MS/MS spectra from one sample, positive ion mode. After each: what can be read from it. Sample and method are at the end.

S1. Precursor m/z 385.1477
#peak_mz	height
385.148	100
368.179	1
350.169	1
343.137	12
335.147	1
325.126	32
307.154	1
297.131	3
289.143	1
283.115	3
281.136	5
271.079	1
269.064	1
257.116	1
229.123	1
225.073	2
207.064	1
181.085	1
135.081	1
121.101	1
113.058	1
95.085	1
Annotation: Ion C16H26NaO9+, likely [M+Na]+ of C16H26O9; structure open. Class: Carboxylic acids and derivatives. Another ion of the same compound would help confirm this. RT 7.1 min.
Annotated peaks: 113.058 C4H10NaO2+; 181.085 C8H14NaO3+; 225.073 C9H14NaO5+ (C7H12O4 lost); 269.064 C10H14NaO7+ (C6H12O2 lost); 281.136 C13H22NaO5+ (C3H4O4 lost); 283.115 C12H20NaO6+ (C4H6O3 lost); 297.131 C13H22NaO6+ (C3H4O3 lost); 325.126 C14H22NaO7+ (C2H4O2 lost); 343.137 C14H24NaO8+ (C2H2O lost); 385.148 C16H26NaO9+ (precursor)

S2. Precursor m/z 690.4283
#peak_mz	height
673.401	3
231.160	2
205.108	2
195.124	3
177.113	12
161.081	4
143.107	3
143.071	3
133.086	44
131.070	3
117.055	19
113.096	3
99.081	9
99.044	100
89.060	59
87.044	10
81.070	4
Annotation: Ion C31H64NO15+, likely [M+NH4]+ of C31H60O15; structure open. Class: Organooxygen compounds. RT 7.0 min.
Annotated peaks: 81.070 C6H9+; 87.044 C4H7O2+; 89.060 C4H9O2+; 99.044 C5H7O2+; 99.081 C6H11O+; 117.055 C5H9O3+; 133.086 C6H13O3+; 161.081 C7H13O4+; 177.113 C8H17O4+
Candidates for C31H60O15 [M+NH4]+, with the chance of each: C#CCOCCOCCOCCOCCOCCOCCOCCOCCOCCOCCOCCOCCOCCOCCO 0.19; C=CC(=O)OCCOCCOCCOCCOCCOCCOCCOCCOCCOCCOCCOCCOCCOCC 0.06; none of these 0.75

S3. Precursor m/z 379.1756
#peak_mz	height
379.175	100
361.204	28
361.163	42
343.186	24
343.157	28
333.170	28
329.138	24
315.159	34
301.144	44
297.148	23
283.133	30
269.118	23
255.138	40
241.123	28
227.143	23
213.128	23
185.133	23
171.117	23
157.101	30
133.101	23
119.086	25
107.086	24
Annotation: Ion C20H27O7+, likely [M+H]+ of C20H26O7; structure open. RT 7.1 min.
Annotated peaks: 107.086 C8H11+; 119.086 C9H11+; 133.101 C10H13+; 157.101 C12H13+; 171.117 C13H15+; 185.133 C14H17+ (C6H10O7 lost); 213.128 C15H17O+ (C5H10O6 lost); 227.143 C16H19O+ (C4H8O6 lost); 241.123 C16H17O2+ (C4H10O5 lost); 255.138 C17H19O2+ (C3H8O5 lost); 269.118 C17H17O3+ (C3H10O4 lost); 283.133 C18H19O3+ (C2H8O4 lost); 297.148 C19H21O3+ (CH6O4 lost); 301.144 C18H21O4+ (C2H6O3 lost); 315.159 C19H23O4+ (CH2O2 + H2O lost); 329.138 C19H21O5+ (CH6O2 lost); 333.170 C19H25O5+ (CH2O2 lost); 379.175 C20H27O7+ (precursor)

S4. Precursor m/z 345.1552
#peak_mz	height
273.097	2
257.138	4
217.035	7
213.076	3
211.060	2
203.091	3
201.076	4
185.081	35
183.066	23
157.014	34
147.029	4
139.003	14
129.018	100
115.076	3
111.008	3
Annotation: Composition C16H25O8+; not identified further. RT 7.1 min.
Annotated peaks: 129.018 C5H5O4+; 157.014 C6H5O5+ (C10H20O3 lost); 183.066 C9H11O4+ (C7H14O4 lost); 185.081 C9H13O4+ (C7H12O4 lost); 217.035 C8H9O7+ (C8H16O lost); 257.138 C13H21O5+ (C3H4O3 lost)

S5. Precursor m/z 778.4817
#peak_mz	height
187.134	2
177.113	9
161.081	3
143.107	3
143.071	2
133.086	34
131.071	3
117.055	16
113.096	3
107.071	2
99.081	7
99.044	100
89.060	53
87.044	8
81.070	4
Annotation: Ion C35H72NO17+, likely [M+NH4]+ of C35H68O17; structure open. RT 7.1 min.
Annotated peaks: 87.044 C4H7O2+; 89.060 C4H9O2+; 99.044 C5H7O2+; 99.081 C6H11O+; 117.055 C5H9O3+; 133.086 C6H13O3+; 177.113 C8H17O4+
Candidates for C35H68O17 [M+NH4]+, with the chance of each: C#CCOCCOCCOCCOCCOCCOCCOCCOCCOCCOCCOCCOCCOCCOCCOCCOCCO 0.16; none of these 0.84

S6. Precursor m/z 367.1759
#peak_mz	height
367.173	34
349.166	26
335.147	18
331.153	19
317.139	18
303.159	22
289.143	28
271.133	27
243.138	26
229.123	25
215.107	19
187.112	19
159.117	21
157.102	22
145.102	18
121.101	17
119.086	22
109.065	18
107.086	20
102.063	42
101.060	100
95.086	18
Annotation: Ion C19H27O7+, likely [M+H]+ of C19H26O7; structure open. RT 7.1 min.
Annotated peaks: 95.086 C7H11+; 101.060 C5H9O2+; 107.086 C8H11+; 109.065 C7H9O+; 119.086 C9H11+; 121.101 C9H13+; 145.102 C11H13+; 157.102 C12H13+; 159.117 C12H15+; 187.112 C13H15O+ (C6H12O6 lost); 215.107 C14H15O2+ (C5H12O5 lost); 229.123 C15H17O2+ (C4H10O5 lost); 243.138 C16H19O2+ (C3H8O5 lost); 271.133 C17H19O3+ (C2H8O4 lost); 289.143 C17H21O4+ (C2H6O3 lost); 303.159 C18H23O4+ (CH2O2 + H2O lost); 317.139 C18H21O5+ (CH6O2 lost); 331.153 C19H23O5+ (2 H2O lost); 349.166 C19H25O6+ (H2O lost); 367.173 C19H27O7+ (precursor)

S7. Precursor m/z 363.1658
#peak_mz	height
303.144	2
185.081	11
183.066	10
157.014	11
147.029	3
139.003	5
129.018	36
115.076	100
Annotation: Composition C16H27O9+; not identified further. Class: Carboxylic acids and derivatives. RT 7.1 min.
Annotated peaks: 115.076 C6H11O2+; 129.018 C5H5O4+; 157.014 C6H5O5+; 183.066 C9H11O4+ (C7H16O5 lost); 185.081 C9H13O4+ (C7H14O5 lost)

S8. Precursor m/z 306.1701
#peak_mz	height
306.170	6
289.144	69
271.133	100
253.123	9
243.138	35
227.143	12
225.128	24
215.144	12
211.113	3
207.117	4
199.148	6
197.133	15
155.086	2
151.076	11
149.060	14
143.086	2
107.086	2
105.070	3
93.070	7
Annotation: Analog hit: 11a-Hydroxy-4,4,9-trimethyl-9-vinyl-1,2,3,4,9,10,11,11a-octahydrodibenzo[c,e]oxepine-5,7-dione | C=CC1(C)C=C2C(=O)OC(=O)C3=C(CCCC3(C)C)C2(O)CC1 | [M+NH4]+ | delta -28.0313 | -C2H4. That gives C17H20O4 ([M+NH4]+). The link is tentative. RT 7.0 min.
Annotated peaks: 93.070 C7H9+; 105.070 C8H9+; 107.086 C8H11+ (C9H13NO4 lost); 143.086 C11H11+ (C6H13NO4 lost); 155.086 C12H11+ (C5H13NO4 lost); 197.133 C15H17+ (C2H7NO4 lost); 207.117 C16H15+ (CH9NO4 lost); 211.113 C15H15O+ (C2H9NO3 lost); 225.128 C16H17O+ (CH7NO3 lost); 227.143 C16H19O+ (CH5NO3 lost); 243.138 C16H19O2+ (CH5NO2 lost); 253.123 C17H17O2+ (2 H2O + NH3 lost); 271.133 C17H19O3+ (H2O + NH3 lost); 289.144 C17H21O4+ (NH3 lost); 306.170 C17H24NO4+ (precursor)

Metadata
Source given for the study: Coral reef
Material: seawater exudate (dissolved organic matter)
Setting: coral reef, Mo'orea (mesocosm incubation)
Study: IIN - Coral Reef Metabolites Moorea
MassIVE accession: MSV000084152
